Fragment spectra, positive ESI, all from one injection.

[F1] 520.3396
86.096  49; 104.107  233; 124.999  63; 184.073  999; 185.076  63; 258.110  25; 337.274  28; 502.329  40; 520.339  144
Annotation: LPC 18:2, C26H50NO7P, [M+H]+; lysophosphatidylcholine by its class-specific fragments. Double-bond position and branching are not determined. Retention 6.2 min.
Assigned peaks: 86.096: C5H12N+; 104.107: C5H14NO+; 124.999: C2H6O4P+; 184.073: C5H15NO4P+; 502.329: C26H49NO6P+ (loss of H2O); 520.339: C26H51NO7P+ (precursor)

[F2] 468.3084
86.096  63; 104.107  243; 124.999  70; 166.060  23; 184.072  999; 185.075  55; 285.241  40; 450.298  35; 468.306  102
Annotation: Level 3: LPC 14:0 | C22H46NO7P | [M+H]+. Branching and the place of the chain on the backbone are not determined. Retention 5.9 min.
Assigned peaks: 86.096: C5H12N+; 104.107: C5H14NO+; 124.999: C2H6O4P+; 184.072: C5H15NO4P+; 285.241: C17H33O3+; 468.306: C22H47NO7P+ (precursor)

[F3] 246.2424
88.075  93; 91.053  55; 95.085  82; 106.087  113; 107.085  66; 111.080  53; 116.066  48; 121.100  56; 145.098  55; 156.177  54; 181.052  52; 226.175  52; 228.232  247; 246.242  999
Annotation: Best ion formula, uncertain: C14H32NO2+. Confidence 0.90. Retention 4.6 min.
Assigned peaks: 88.075: C4H10NO+; 95.085: C7H11+; 107.085: C8H11+; 111.080: C7H11O+; 121.100: C9H13+; 228.232: C14H30NO+ (loss of H2O); 246.242: C14H32NO2+ (precursor)
Chance of each structure for C14H28O2 [M+NH4]+: Myristic acid, CCCCCCCCCCCCCC(=O)O (0.30); not listed (0.70)

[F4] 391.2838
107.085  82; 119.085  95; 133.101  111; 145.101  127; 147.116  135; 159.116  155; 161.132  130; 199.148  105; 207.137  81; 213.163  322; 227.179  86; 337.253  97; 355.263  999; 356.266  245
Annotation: Level 2: cholic acid | C24H40O5 | [M+H-H2O]+ | OC1CCC2(C)C(C1)CC(O)C1C2CC(O)C2(C)C(C(C)CCC(=O)O)CCC12 Ambiguous: CC(CCC(=O)O)C1CCC2(O)C3C(O)CC4CC(O)CCC4(C)C3CCC12C fits too. Retention 5.2 min.
Assigned peaks: 107.085: C8H11+; 119.085: C9H11+; 133.101: C10H13+; 145.101: C11H13+; 147.116: C11H15+; 159.116: C12H15+; 161.132: C12H17+; 199.148: C15H19+; 207.137: C13H19O2+; 213.163: C16H21+; 227.179: C17H23+; 337.253: C24H33O+ (loss of 3 H2O); 355.263: C24H35O2+ (loss of 2 H2O)

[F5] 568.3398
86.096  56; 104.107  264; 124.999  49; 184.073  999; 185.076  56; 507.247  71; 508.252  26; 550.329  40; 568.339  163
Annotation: [M+H]+ of LPC 22:6, C30H50NO7P (rule-based lipid annotation). Retention 6.3 min.
Assigned peaks: 86.096: C5H12N+; 104.107: C5H14NO+; 124.999: C2H6O4P+; 184.073: C5H15NO4P+; 550.329: C30H49NO6P+ (loss of H2O); 568.339: C30H51NO7P+ (precursor)

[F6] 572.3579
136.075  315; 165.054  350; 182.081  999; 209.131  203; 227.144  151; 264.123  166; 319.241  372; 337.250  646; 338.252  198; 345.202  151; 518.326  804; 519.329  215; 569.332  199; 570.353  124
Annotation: C33H49NO7, [M+H]+: Tyr-CA or an isomer (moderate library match). CC(CCC(=O)NC(Cc1ccc(O)cc1)C(=O)O)C1CCC2C3C(O)CC4CC(O)CCC4(C)C3CC(O)C12C. Retention 5.0 min.
Assigned peaks: 136.075: C8H10NO+; 165.054: C9H9O3+; 182.081: C9H12NO3+; 209.131: C16H17+; 319.241: C24H31+; 337.250: C24H33O+; 518.326: C33H44NO4+ (loss of 3 H2O)

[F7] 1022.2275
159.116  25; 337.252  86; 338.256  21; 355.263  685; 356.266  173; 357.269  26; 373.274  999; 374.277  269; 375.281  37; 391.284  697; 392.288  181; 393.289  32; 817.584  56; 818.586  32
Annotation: Unassigned. Retention 5.0 min.

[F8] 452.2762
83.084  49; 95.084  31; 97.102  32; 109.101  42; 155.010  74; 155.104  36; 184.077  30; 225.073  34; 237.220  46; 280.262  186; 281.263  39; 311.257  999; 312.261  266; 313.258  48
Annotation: LPE 16:1, C21H42NO7P, [M+H]+; lysophosphatidylethanolamine by its class-specific fragments. Retention 6.0 min.
Assigned peaks: 83.084: C6H11+; 109.101: C8H13+; 155.010: C3H8O5P+; 237.220: C16H29O+; 280.262: C18H34NO+; 311.257: C19H35O3+

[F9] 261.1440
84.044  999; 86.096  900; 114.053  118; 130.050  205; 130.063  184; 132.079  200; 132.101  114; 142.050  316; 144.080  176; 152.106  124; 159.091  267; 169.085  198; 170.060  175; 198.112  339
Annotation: Level 3: C11H20N2O5 | [M+H]+ | gamma-Glutamylleucine or isomer | CC(C)CC(NC(=O)CCC(N)C(=O)O)C(=O)O. Retention 1.2 min.
Assigned peaks: 84.044: C4H6NO+; 86.096: C5H12N+; 130.050: C5H8NO3+; 132.101: C6H14NO2+; 142.050: C6H8NO3+; 152.106: C9H14NO+; 198.112: C10H16NO3+ (loss of CH5NO2)

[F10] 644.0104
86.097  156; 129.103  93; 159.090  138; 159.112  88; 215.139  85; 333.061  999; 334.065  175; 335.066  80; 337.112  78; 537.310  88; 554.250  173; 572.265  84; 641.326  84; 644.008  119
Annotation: Unassigned. Retention 3.9 min.

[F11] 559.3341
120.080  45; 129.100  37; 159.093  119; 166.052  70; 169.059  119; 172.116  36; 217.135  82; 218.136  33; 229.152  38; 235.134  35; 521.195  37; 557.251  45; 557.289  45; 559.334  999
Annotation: No annotation. Retention 4.2 min.

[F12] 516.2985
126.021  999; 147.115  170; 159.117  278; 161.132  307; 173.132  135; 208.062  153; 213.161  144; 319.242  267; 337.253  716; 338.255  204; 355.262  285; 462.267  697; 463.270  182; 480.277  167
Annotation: Ion C26H46NO7S+, likely [M+H]+ of C26H45NO7S; structure open. Class: Steroids and steroid derivatives. Confidence 0.96. Retention 4.0 min.
Assigned peaks: 126.021: C2H8NO3S+; 161.132: C12H17+; 173.132: C13H17+; 319.242: C24H31+; 355.262: C24H35O2+; 462.267: C26H40NO4S+ (loss of 3 H2O); 480.277: C26H42NO5S+ (loss of 2 H2O)
Chance of each structure for C26H45NO7S [M+H]+: taurohyocholic acid, CC(CCC(=O)NCCS(=O)(=O)O)C1CCC2C3C(O)C(O)C4CC(O)CCC4(C)C3CCC12C (0.30); CC(CCC(=O)NCCS(=O)(=O)O)C1CCC2C3(O)CCC4CC(O)CCC4(C)C3CC(O)C12C (0.05); CC(CCC(=O)NCCS(=O)(=O)O)C1CCC2C3CC(O)C4CC(O)CCC4(C)C3CC(O)C12C (0.03); not listed (0.62)

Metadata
Sample origin: Mus musculus
MS platform: maXis
Preparation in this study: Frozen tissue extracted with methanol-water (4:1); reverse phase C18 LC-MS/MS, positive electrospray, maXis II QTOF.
This injection: method: C18 reverse phase, ESI positive, maXis II; sex: female; material: small intestine; treatment: gavage of labeled Tyr-CA; medium: protein restricted; latitude and longitude as deposited: 32.88 N, 117.23 W; extract: methanol-water (4:1)
Title: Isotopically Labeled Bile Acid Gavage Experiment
